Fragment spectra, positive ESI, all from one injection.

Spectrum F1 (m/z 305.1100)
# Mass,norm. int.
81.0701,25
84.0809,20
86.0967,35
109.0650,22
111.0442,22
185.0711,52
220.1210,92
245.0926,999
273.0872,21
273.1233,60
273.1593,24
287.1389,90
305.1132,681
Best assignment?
No annotation. RT 4.0 min.

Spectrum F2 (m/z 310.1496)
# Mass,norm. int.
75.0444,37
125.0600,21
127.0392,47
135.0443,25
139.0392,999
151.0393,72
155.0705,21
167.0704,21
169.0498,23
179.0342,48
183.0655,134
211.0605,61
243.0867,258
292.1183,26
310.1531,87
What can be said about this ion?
Likely formula C12H20O8 ([M+NH4]+, ion C12H24NO8+). Estimated probability 0.96. RT 3.9 min.
Annotated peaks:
127.0392: C6H7O3+
139.0392: C7H7O3+
151.0393: C8H7O3+
179.0342: C9H7O4+
183.0655: C9H11O4+
211.0605: C10H11O5+ loss of C2H13NO3
243.0867: C11H15O6+ loss of CH9NO2
310.1531: C12H24NO8+ (precursor)

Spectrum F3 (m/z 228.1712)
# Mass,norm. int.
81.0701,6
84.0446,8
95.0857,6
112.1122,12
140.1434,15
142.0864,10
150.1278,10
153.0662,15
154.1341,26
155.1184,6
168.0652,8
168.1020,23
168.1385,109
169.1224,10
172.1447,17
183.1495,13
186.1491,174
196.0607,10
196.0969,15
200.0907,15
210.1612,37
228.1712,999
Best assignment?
Likely formula C11H21N3O2 ([M+H]+, ion C11H22N3O2+). Estimated probability 0.83. RT 3.9 min.
Annotated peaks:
84.0446: C4H6NO+
112.1122: C7H14N+
140.1434: C9H18N+ loss of C2H4N2O2
142.0864: C7H12NO2+ loss of C4H10N2
150.1278: C10H16N+ loss of CH6N2O2
154.1341: C8H16N3+ loss of C3H6O2
168.1020: C9H14NO2+ loss of C2H8N2
168.1385: C10H18NO+ loss of CH4N2O
169.1224: C10H17O2+ loss of CH5N3
172.1447: C8H18N3O+ loss of C3H4O
183.1495: C10H19N2O+ loss of CH3NO
186.1491: C10H20NO2+ loss of CH2N2
210.1612: C11H20N3O+ loss of H2O
228.1712: C11H22N3O2+ (precursor)

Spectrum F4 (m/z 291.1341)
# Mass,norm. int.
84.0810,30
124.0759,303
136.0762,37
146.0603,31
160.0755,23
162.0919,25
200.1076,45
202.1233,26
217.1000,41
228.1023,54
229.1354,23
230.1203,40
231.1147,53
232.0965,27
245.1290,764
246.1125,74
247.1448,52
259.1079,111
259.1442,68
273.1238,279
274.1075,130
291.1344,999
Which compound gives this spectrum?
Composition C15H19N2O4+; not identified further. Estimated probability 1.00. RT 4.0 min.
Annotated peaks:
124.0759: C7H10NO+
136.0762: C8H10NO+
146.0603: C9H8NO+
200.1076: C13H14NO+ loss of C2H5NO3
228.1023: C14H14NO2+ loss of CH5NO2
245.1290: C14H17N2O2+ loss of CH2O2
246.1125: C14H16NO3+ loss of CH3NO
247.1448: C14H19N2O2+ loss of CO2
259.1079: C14H15N2O3+ loss of CH4O
273.1238: C15H17N2O3+ loss of H2O
274.1075: C15H16NO4+ loss of NH3
291.1344: C15H19N2O4+ (precursor)

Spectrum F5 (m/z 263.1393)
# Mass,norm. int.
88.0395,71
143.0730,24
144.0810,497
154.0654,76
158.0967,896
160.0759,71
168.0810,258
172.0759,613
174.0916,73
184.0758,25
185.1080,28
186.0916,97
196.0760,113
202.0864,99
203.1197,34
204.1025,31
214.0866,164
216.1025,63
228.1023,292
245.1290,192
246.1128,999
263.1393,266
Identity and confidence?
Composition C14H19N2O3+; not identified further. Estimated probability 1.00. RT 4.0 min.
Annotated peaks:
88.0395: C3H6NO2+
144.0810: C10H10N+
154.0654: C11H8N+
158.0967: C11H12N+
160.0759: C10H10NO+
168.0810: C12H10N+ loss of C2H9NO3
172.0759: C11H10NO+ loss of C3H9NO2
174.0916: C11H12NO+ loss of C3H7NO2
186.0916: C12H12NO+ loss of C2H7NO2
196.0760: C13H10NO+ loss of CH9NO2
202.0864: C12H12NO2+ loss of C2H7NO
214.0866: C13H12NO2+ loss of CH7NO
216.1025: C13H14NO2+ loss of CH5NO
228.1023: C14H14NO2+ loss of H2O + NH3
245.1290: C14H17N2O2+ loss of H2O
246.1128: C14H16NO3+ loss of NH3
263.1393: C14H19N2O3+ (precursor)

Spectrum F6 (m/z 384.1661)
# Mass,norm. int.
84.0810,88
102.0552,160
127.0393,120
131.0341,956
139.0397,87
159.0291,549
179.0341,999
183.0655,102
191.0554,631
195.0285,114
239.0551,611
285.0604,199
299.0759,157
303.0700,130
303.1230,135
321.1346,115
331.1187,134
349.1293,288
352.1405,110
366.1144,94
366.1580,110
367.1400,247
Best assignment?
Composition C18H26NO8+; not identified further. Estimated probability 1.00. RT 4.0 min.
Annotated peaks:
127.0393: C6H7O3+
131.0341: C5H7O4+
139.0397: C7H7O3+
159.0291: C6H7O5+
179.0341: C9H7O4+
183.0655: C9H11O4+
191.0554: C7H11O6+
195.0285: C9H7O5+
239.0551: C11H11O6+
285.0604: C12H13O8+ loss of C6H13N
299.0759: C13H15O8+ loss of C5H11N
303.1230: C17H19O5+ loss of CH7NO3
321.1346: C17H21O6+ loss of CH5NO2
331.1187: C18H19O6+ loss of 2 H2O + NH3
349.1293: C18H21O7+ loss of H2O + NH3
352.1405: C17H22NO7+ loss of CH4O
367.1400: C18H23O8+ loss of NH3

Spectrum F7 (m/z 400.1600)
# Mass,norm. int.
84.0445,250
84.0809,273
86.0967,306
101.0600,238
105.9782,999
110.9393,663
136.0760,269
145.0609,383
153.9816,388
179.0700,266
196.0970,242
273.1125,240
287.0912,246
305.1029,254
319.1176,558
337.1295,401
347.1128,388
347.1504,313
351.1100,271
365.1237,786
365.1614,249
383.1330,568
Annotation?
Composition C18H26NO9+; not identified further. Estimated probability 0.93. RT 3.9 min.
Annotated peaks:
101.0600: C5H9O2+
179.0700: C10H11O3+
196.0970: C10H14NO3+
273.1125: C16H17O4+
287.0912: C16H15O5+
305.1029: C16H17O6+ loss of C2H9NO3
319.1176: C17H19O6+ loss of CH7NO3
337.1295: C17H21O7+ loss of CH5NO2
347.1128: C18H19O7+ loss of 2 H2O + NH3
365.1237: C18H21O8+ loss of H2O + NH3

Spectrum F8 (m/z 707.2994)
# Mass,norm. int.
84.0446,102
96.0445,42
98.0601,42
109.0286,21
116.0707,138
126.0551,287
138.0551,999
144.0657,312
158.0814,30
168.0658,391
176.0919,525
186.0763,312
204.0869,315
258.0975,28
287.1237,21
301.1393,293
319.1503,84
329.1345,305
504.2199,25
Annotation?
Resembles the [M+H]+ spectrum of (NAG)(anNAM)-Ae (CC(=O)NC1C(OC2C3COC(O3)C(NC(C)=O)C2OC(C)C(=O)NC(C)C(=O)NC(CCC(=O)O)C(=O)O)OC(CO)C(O)C1O, m/z 679.2669); the precursor differs by +C2H4. That gives C29H46N4O16 ([M+H]+). RT 4.0 min.
Annotated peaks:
84.0446: C4H6NO+
96.0445: C5H6NO+
98.0601: C5H8NO+
116.0707: C5H10NO2+
126.0551: C6H8NO2+
138.0551: C7H8NO2+
144.0657: C6H10NO3+
158.0814: C7H12NO3+
168.0658: C8H10NO3+
176.0919: C7H14NO4+
186.0763: C8H12NO4+
204.0869: C8H14NO5+
258.0975: C11H16NO6+
301.1393: C13H21N2O6+
319.1503: C13H23N2O7+
329.1345: C14H21N2O7+

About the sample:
Source given for the study: environmental samples
Acquired on: Q Exactive
Study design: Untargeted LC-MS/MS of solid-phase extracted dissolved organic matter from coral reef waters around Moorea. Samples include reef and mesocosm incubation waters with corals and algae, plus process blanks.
Setting: coral reef, Moorea
Material: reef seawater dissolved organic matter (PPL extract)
Extract: solid-phase extraction (PPL)
Project: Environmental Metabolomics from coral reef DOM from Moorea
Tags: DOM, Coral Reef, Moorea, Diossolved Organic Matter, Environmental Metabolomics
